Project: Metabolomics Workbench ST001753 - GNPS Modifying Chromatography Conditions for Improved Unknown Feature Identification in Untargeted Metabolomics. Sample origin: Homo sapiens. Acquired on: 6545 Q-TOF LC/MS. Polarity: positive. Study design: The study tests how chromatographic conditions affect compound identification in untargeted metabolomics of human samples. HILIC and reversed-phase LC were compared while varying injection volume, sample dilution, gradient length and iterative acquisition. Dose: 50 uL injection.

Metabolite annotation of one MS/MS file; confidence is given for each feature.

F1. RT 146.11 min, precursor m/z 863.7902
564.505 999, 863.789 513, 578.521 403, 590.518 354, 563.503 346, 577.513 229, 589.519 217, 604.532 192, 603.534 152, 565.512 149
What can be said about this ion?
No annotation.

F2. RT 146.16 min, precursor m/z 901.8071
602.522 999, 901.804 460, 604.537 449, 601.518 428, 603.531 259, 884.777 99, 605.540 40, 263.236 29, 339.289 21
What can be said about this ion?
No annotation.

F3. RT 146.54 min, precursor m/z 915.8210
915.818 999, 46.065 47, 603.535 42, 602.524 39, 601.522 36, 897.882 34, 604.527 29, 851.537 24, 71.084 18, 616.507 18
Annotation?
Not annotated.

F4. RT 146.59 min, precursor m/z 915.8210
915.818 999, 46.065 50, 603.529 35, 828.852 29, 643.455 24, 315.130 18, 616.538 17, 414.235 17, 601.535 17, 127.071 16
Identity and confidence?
Not annotated.

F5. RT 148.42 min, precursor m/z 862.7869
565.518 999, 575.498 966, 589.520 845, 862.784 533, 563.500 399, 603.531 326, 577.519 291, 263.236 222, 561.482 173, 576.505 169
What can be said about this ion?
triacylglycerol; TG 51:2; C54H100O6; [M+NH4]+.
Fragment ions: 862.784 precursor; 589.520 C38H69O4+; 577.519 C37H69O4+; 565.518 C36H69O4+; 263.236 C18H31O+

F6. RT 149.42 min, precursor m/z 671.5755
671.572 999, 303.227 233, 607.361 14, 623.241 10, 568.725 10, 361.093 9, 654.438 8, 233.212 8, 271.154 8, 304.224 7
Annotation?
No annotation.

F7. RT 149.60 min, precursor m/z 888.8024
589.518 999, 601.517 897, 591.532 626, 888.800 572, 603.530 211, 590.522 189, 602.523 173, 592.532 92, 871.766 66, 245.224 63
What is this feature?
[M+NH4]+ of TG 53:3, C56H102O6 (rule-based lipid annotation).
Fragment ions: 888.800 precursor; 601.517 C39H69O4+; 589.518 C38H69O4+

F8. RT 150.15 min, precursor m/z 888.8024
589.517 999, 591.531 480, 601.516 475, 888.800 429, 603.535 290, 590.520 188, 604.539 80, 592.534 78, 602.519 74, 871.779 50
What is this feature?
[M+NH4]+ of TG 53:3, C56H102O6 (rule-based lipid annotation). Only the total of carbons and double bonds is known.
Fragment ions: 888.800 precursor; 603.535 C39H71O4+; 589.517 C38H69O4+

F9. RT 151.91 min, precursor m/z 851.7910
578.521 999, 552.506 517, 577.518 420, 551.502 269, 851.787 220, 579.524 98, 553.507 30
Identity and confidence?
No annotation.

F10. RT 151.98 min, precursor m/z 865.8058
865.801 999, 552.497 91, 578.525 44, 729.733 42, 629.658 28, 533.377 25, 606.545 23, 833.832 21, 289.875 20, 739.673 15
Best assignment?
No confident match or formula.

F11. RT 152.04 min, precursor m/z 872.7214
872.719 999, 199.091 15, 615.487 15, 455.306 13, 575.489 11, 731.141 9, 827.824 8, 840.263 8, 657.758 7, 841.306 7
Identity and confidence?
Unassigned.

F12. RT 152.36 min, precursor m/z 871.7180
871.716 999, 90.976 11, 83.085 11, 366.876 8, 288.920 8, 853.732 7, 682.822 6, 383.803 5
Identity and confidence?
Unknown.

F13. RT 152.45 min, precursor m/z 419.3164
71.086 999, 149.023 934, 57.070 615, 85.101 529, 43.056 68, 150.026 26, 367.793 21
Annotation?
Formula only (level 4): C26H42O4, [M+H]+.
Fragment ions: 149.023 C8H5O3+; 85.101 C6H13+; 71.086 C5H11+; 57.070 C4H9+

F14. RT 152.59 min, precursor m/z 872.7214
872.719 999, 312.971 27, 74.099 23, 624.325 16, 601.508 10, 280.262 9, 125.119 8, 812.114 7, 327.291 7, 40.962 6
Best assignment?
No annotation.

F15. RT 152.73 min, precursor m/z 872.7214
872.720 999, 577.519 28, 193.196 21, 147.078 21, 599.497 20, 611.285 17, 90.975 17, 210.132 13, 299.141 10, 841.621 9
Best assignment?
Not annotated.

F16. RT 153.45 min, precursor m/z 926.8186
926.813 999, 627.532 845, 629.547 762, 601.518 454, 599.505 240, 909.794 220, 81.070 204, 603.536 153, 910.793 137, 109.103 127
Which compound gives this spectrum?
triacylglycerol; TG 56:5; C59H104O6; [M+NH4]+.
Fragment ions: 926.813 precursor; 629.547 C41H73O4+; 627.532 C41H71O4+; 603.536 C39H71O4+; 601.518 C39H69O4+; 81.070 C6H9+
